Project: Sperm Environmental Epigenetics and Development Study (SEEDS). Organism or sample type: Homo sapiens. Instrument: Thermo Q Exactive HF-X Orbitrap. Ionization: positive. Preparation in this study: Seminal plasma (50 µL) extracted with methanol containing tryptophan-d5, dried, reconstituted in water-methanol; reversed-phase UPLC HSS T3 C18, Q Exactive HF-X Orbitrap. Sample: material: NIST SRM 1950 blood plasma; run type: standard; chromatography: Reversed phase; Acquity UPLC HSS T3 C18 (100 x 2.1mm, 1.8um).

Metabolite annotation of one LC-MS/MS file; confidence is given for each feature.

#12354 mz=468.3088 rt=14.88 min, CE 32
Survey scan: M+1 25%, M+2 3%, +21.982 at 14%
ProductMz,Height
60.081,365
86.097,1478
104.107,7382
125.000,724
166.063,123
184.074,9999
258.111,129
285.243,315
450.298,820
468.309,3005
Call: Level 3: LPC 14:0 | C22H46NO7P | [M+H]+.
Peak formulas, by exact mass: 468.309 C22H47NO7P+ precursor; 450.298 C22H45NO6P+ (H2O lost); 184.074 C5H15NO4P+; 125.000 C2H6O4P+; 104.107 C5H14NO+; 86.097 C5H12N+

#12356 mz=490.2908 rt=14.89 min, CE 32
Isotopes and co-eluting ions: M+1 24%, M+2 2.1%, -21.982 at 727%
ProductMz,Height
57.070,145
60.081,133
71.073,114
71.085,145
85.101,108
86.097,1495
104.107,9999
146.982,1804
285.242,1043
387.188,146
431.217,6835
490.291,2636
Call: C22H46NO7P, seen as [M+Na]+: LPC 14:0. The spectrum gives chain length, not branching or attachment site. Belongs to lysophosphatidylcholine.
Peak formulas, by exact mass: 490.291 C22H46NNaO7P+ precursor; 431.217 C19H37NaO7P+ (C3H9N lost); 285.242 C17H33O3+; 146.982 C2H5NaO4P+; 104.107 C5H14NO+; 86.097 C5H12N+

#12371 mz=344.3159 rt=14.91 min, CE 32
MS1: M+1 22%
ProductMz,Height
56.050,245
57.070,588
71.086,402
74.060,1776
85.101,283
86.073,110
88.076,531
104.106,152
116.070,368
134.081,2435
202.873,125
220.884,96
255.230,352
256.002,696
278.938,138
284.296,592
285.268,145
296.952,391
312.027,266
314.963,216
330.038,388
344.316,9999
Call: The ion is C20H42NO3+.
Peak formulas, by exact mass: 344.316 C20H42NO3+ precursor; 284.296 C18H38NO+ (C2H4O2 lost); 134.081 C5H12NO3+; 116.070 C5H10NO2+; 104.106 C5H14NO+; 88.076 C4H10NO+; 85.101 C6H13+; 74.060 C3H8NO+; 71.086 C5H11+; 57.070 C4H9+; 56.050 C3H6N+

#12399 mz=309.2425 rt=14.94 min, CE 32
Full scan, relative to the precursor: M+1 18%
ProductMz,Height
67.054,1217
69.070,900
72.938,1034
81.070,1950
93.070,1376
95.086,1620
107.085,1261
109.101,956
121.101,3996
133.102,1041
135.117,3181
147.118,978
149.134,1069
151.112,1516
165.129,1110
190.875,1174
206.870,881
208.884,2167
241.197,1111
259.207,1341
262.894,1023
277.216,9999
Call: The ion is C19H33O3+. Likely class: Fatty Acyls.
Peak formulas, by exact mass: 277.216 C18H29O2+ (CH4O lost); 151.112 C10H15O+; 149.134 C11H17+; 147.118 C11H15+; 135.117 C10H15+; 133.102 C10H13+; 121.101 C9H13+; 109.101 C8H13+; 107.085 C8H11+; 95.086 C7H11+; 93.070 C7H9+; 81.070 C6H9+; 69.070 C5H9+; 67.054 C5H7+

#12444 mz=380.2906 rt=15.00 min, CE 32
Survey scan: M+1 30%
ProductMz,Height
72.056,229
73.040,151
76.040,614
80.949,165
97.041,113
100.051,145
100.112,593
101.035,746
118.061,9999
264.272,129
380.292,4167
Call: Ion C21H38N3O3+, likely [M+H]+ of C21H37N3O3; structure open.
Peak formulas, by exact mass: 380.292 C21H38N3O3+ precursor; 118.061 C3H8N3O2+; 101.035 C3H5N2O2+; 100.112 C6H14N+; 76.040 C2H6NO2+

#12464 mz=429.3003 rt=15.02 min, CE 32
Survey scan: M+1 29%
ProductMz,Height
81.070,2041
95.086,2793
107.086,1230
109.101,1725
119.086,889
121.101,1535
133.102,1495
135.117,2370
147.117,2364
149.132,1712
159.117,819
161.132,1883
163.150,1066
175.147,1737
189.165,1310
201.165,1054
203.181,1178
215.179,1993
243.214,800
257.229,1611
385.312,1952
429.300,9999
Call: The ion is C27H41O4+. Likely class: Steroids and steroid derivatives.
Peak formulas, by exact mass: 429.300 C27H41O4+ precursor; 215.179 C16H23+; 203.181 C15H23+; 189.165 C14H21+; 161.132 C12H17+; 159.117 C12H15+; 149.132 C11H17+; 147.117 C11H15+; 135.117 C10H15+; 133.102 C10H13+; 121.101 C9H13+; 119.086 C9H11+; 109.101 C8H13+; 107.086 C8H11+; 95.086 C7H11+; 81.070 C6H9+

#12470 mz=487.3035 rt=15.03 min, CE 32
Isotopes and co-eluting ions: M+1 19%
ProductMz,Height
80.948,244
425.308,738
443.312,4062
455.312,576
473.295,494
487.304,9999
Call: Ion C27H44NaO6+, likely [M+Na]+ of C27H44O6; structure open.
Peak formulas, by exact mass: 487.304 C27H44NaO6+ precursor; 443.312 C26H44NaO4+ (CO2 lost)

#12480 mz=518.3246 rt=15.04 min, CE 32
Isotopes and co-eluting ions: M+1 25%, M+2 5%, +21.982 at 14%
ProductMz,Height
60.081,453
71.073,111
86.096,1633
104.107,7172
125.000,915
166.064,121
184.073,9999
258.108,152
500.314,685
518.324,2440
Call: [M+H]+ of LPC 18:3, C26H48NO7P (rule-based lipid annotation).
Peak formulas, by exact mass: 518.324 C26H49NO7P+ precursor; 500.314 C26H47NO6P+ (H2O lost); 184.073 C5H15NO4P+; 125.000 C2H6O4P+; 104.107 C5H14NO+; 86.096 C5H12N+; 60.081 C3H10N+

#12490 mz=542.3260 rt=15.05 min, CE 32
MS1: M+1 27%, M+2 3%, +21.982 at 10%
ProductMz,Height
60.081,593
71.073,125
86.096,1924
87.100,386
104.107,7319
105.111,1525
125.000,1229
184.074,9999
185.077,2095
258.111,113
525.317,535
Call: LPC 20:5, C28H48NO7P, [M+H]+; lysophosphatidylcholine by its class-specific fragments.
Peak formulas, by exact mass: 184.074 C5H15NO4P+; 125.000 C2H6O4P+; 104.107 C5H14NO+; 86.096 C5H12N+; 60.081 C3H10N+

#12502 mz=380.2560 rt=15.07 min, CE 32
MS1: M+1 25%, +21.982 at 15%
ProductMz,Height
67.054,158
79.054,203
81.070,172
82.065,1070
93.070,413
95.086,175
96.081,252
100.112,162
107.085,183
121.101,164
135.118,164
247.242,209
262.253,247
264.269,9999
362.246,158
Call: [M+H]+ of SPBP 18:1;O2, C18H38NO5P; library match, given at the level the spectrum supports.
Peak formulas, by exact mass: 362.246 C18H37NO4P+ (H2O lost); 135.118 C10H15+; 121.101 C9H13+; 107.085 C8H11+; 96.081 C6H10N+; 95.086 C7H11+; 93.070 C7H9+; 82.065 C5H8N+; 81.070 C6H9+; 79.054 C6H7+

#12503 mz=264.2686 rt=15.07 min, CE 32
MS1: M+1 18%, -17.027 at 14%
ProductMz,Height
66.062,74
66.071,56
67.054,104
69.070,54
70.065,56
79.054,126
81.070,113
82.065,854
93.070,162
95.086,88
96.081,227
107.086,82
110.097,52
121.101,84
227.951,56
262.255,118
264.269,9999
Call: The ion is C18H34N+. Co-elutes with 12502, which gives this ion as a fragment: possibly formed in the source.
Peak formulas, by exact mass: 264.269 C18H34N+ precursor; 121.101 C9H13+; 110.097 C7H12N+; 107.086 C8H11+; 96.081 C6H10N+; 95.086 C7H11+; 93.070 C7H9+; 82.065 C5H8N+; 81.070 C6H9+; 79.054 C6H7+; 70.065 C4H8N+; 69.070 C5H9+; 67.054 C5H7+

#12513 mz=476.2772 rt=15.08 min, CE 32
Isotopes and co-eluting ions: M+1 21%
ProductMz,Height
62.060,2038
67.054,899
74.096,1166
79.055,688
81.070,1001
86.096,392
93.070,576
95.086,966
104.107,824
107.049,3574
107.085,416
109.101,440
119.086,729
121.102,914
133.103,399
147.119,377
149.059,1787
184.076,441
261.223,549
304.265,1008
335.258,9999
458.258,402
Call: Lipid: LPE 18:3 (C23H42NO7P, [M+H]+). Double-bond position and branching are not determined.
Peak formulas, by exact mass: 335.258 C21H35O3+; 149.059 C9H9O2+; 121.102 C9H13+; 119.086 C9H11+; 109.101 C8H13+; 107.085 C8H11+; 107.049 C7H7O+; 95.086 C7H11+; 93.070 C7H9+; 81.070 C6H9+; 79.055 C6H7+; 74.096 C4H12N+; 67.054 C5H7+; 62.060 C2H8NO+

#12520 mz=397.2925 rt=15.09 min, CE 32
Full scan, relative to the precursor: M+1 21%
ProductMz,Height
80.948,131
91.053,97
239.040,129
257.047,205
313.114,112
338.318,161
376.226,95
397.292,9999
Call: No confident match or formula.

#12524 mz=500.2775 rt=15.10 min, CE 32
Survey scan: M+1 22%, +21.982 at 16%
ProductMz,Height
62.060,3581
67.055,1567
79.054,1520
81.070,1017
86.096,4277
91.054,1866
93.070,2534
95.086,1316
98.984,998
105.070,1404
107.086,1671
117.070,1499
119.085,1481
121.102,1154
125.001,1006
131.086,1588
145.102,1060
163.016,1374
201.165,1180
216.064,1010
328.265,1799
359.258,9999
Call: The ion is C25H43NO7P+. Likely class: Glycerophospholipids.
Peak formulas, by exact mass: 359.258 C23H35O3+; 216.064 C5H15NO6P+; 201.165 C15H21+; 163.016 C5H8O4P+; 145.102 C11H13+; 131.086 C10H11+; 125.001 C2H6O4P+; 121.102 C9H13+; 119.085 C9H11+; 117.070 C9H9+; 107.086 C8H11+; 105.070 C8H9+; 98.984 H4O4P+; 95.086 C7H11+; 93.070 C7H9+; 91.054 C7H7+; 86.096 C5H12N+; 81.070 C6H9+; 79.054 C6H7+; 67.055 C5H7+; 62.060 C2H8NO+

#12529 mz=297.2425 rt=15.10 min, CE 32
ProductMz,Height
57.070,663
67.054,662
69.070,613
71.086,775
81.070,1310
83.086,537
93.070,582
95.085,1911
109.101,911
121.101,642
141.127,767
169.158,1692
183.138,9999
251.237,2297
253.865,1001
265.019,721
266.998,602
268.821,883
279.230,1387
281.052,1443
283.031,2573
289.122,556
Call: The ion is C18H33O3+.
Peak formulas, by exact mass: 251.237 C17H31O+ (CH2O2 lost); 183.138 C11H19O2+; 141.127 C9H17O+; 121.101 C9H13+; 109.101 C8H13+; 95.085 C7H11+; 93.070 C7H9+; 83.086 C6H11+; 81.070 C6H9+; 71.086 C5H11+; 69.070 C5H9+; 67.054 C5H7+; 57.070 C4H9+

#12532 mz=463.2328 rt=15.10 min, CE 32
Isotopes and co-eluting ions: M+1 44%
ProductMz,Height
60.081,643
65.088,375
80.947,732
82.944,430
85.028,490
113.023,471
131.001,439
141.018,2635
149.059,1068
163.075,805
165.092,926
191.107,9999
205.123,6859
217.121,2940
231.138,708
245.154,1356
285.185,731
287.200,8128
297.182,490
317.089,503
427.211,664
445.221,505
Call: The ion is C25H35O8+.
Peak formulas, by exact mass: 427.211 C25H31O6+ (2 H2O lost); 287.200 C19H27O2+; 285.185 C19H25O2+; 245.154 C16H21O2+; 231.138 C15H19O2+; 205.123 C13H17O2+; 191.107 C12H15O2+; 165.092 C10H13O2+; 163.075 C10H11O2+; 149.059 C9H9O2+; 141.018 C6H5O4+; 113.023 C5H5O3+; 85.028 C4H5O2+

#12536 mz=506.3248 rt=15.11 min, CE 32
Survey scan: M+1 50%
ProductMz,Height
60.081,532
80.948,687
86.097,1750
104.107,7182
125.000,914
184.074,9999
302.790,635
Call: Level 3: LPC 17:2 | C25H48NO7P | [M+H]+.
Peak formulas, by exact mass: 184.074 C5H15NO4P+; 125.000 C2H6O4P+; 104.107 C5H14NO+; 86.097 C5H12N+; 60.081 C3H10N+

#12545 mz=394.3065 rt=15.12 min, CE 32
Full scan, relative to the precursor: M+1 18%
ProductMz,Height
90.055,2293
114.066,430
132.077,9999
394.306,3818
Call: Ion C22H40N3O3+, likely [M+H]+ of C22H39N3O3; structure open.
Peak formulas, by exact mass: 394.306 C22H40N3O3+ precursor; 132.077 C4H10N3O2+; 114.066 C4H8N3O+; 90.055 C3H8NO2+

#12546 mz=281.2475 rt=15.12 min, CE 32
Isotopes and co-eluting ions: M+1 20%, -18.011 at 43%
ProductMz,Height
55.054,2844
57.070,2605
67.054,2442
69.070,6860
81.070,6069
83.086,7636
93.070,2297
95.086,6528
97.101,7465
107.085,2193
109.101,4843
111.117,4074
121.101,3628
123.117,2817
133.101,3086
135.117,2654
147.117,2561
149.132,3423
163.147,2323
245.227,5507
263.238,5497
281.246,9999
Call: [M+H]+ of FA 18:2, C18H32O2; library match, given at the level the spectrum supports.
Peak formulas, by exact mass: 281.246 C18H33O2+ precursor; 245.227 C18H29+ (2 H2O lost); 149.132 C11H17+; 147.117 C11H15+; 135.117 C10H15+; 133.101 C10H13+; 123.117 C9H15+; 121.101 C9H13+; 111.117 C8H15+; 109.101 C8H13+; 107.085 C8H11+; 97.101 C7H13+; 95.086 C7H11+; 93.070 C7H9+; 83.086 C6H11+; 81.070 C6H9+; 69.070 C5H9+; 67.054 C5H7+; 57.070 C4H9+

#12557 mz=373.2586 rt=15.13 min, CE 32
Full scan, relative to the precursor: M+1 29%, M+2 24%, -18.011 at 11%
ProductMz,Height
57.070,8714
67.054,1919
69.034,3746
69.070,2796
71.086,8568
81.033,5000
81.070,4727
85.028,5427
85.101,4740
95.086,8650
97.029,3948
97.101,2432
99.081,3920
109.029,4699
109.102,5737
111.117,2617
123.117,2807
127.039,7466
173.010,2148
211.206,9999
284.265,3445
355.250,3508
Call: The ion is C20H37O6+.
Candidates for C20H38O7 [M+H-H2O]+, with the chance of each: CCCCCCCCCCCCCC(=O)OCC1OC(O)C(O)C(O)C1O, p=0.05; CCCCCCCCCCCCCC(=O)OCC(O)C(O)C(O)C(O)C=O, p=0.05; something else, p=0.90
Peak formulas, by exact mass: 211.206 C14H27O+; 127.039 C6H7O3+; 123.117 C9H15+; 111.117 C8H15+; 109.102 C8H13+; 109.029 C6H5O2+; 99.081 C6H11O+; 97.101 C7H13+; 97.029 C5H5O2+; 95.086 C7H11+; 85.101 C6H13+; 85.028 C4H5O2+; 81.070 C6H9+; 81.033 C5H5O+; 71.086 C5H11+; 69.070 C5H9+; 69.034 C4H5O+; 67.054 C5H7+; 57.070 C4H9+

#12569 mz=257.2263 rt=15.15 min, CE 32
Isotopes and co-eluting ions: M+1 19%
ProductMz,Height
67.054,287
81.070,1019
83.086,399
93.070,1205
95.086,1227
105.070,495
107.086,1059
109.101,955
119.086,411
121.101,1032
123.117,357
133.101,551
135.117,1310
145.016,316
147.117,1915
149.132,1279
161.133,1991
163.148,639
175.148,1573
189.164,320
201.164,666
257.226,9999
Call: The ion is C19H29+. Likely class: Steroids and steroid derivatives.
Candidates, with the chance of each: Androstane-3,17-diol, CC12CCC3C(CCC4CC(O)CCC43C)C1CCC2O as [M+H-2H2O]+, p=0.08; CC12CCCC1C1CC=C3CC(O)CCC3(C)C1CC2 as [M+H-H2O]+, p=0.08; CC12CCCC=C1CCC1C2CCC2(C)C(O)CCC12 as [M+H-H2O]+, p=0.08; something else, p=0.76
Peak formulas, by exact mass: 257.226 C19H29+ precursor; 201.164 C15H21+ (C4H8 lost); 189.164 C14H21+ (C5H8 lost); 175.148 C13H19+ (C6H10 lost); 163.148 C12H19+ (C7H10 lost); 161.133 C12H17+ (C7H12 lost); 149.132 C11H17+; 147.117 C11H15+; 135.117 C10H15+; 133.101 C10H13+; 123.117 C9H15+; 121.101 C9H13+; 119.086 C9H11+; 109.101 C8H13+; 107.086 C8H11+; 105.070 C8H9+; 95.086 C7H11+; 93.070 C7H9+; 83.086 C6H11+; 81.070 C6H9+; 67.054 C5H7+

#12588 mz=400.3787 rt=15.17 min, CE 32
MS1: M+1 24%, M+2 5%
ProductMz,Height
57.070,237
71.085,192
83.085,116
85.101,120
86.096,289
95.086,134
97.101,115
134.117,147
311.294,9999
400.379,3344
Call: Ion C24H50NO3+, likely [M]+ of C24H50NO3; structure open.
Candidates for C24H50NO3 [M]+, with the chance of each: 2-hydroxyethyl-dimethyl-(2-octadecanoyloxyethyl)azanium, CCCCCCCCCCCCCCCCCC(=O)OCC[N+](C)(C)CCO, p=0.49; something else, p=0.51
Peak formulas, by exact mass: 400.379 C24H50NO3+ precursor; 311.294 C20H39O2+ (C4H11NO lost)

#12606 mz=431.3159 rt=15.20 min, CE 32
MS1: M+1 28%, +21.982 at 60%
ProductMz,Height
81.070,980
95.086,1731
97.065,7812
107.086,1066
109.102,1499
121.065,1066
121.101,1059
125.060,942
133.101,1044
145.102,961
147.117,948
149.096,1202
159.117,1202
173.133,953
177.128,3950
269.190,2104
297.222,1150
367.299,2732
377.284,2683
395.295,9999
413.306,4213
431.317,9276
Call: C27H42O4, seen as [M+H]+; assigned to CC(CCCC(C)C1CCC2C3C(O)CC4=CC(=O)CCC4(C)C3CCC12C)C(=O)O. Likely class: Steroids and steroid derivatives.
Candidates for C27H42O4 [M+H]+, with the chance of each: CC(CCCC(C)C1CCC2C3C(O)CC4=CC(=O)CCC4(C)C3CCC12C)C(=O)O, p=0.95; something else, p=0.05
Peak formulas, by exact mass: 431.317 C27H43O4+ precursor; 413.306 C27H41O3+ (H2O lost); 395.295 C27H39O2+ (2 H2O lost); 377.284 C27H37O+ (3 H2O lost); 367.299 C26H39O+ (CH2O2 + H2O lost); 297.222 C21H29O+; 269.190 C19H25O+; 177.128 C12H17O+; 173.133 C13H17+; 159.117 C12H15+; 149.096 C10H13O+; 147.117 C11H15+; 145.102 C11H13+; 133.101 C10H13+; 125.060 C7H9O2+; 121.101 C9H13+; 121.065 C8H9O+; 109.102 C8H13+; 107.086 C8H11+; 97.065 C6H9O+; 95.086 C7H11+; 81.070 C6H9+

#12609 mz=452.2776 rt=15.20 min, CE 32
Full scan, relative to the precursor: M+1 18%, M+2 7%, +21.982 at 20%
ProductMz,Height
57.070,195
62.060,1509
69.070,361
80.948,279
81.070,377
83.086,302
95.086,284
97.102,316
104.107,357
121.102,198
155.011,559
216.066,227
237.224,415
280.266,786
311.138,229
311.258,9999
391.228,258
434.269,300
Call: Fragments are those of a lysophosphatidylethanolamine. Mass fits LPE 16:1, C21H42NO7P, as [M+H]+.
Peak formulas, by exact mass: 311.258 C19H35O3+; 155.011 C3H8O5P+; 62.060 C2H8NO+

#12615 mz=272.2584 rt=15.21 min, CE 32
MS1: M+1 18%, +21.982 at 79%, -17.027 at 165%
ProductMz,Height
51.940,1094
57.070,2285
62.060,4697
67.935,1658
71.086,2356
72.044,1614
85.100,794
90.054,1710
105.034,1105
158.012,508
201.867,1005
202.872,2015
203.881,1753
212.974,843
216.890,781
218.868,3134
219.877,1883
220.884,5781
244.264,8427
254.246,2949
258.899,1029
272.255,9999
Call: NAE 14:0, C16H33NO2, [M+H]+; N-acylethanolamine by its class-specific fragments. Branching and the place of the chain on the backbone are not determined.
Peak formulas, by exact mass: 244.264 C15H34NO+ (CO lost); 90.054 C3H8NO2+; 85.100 C6H13+; 72.044 C3H6NO+; 71.086 C5H11+; 62.060 C2H8NO+; 57.070 C4H9+
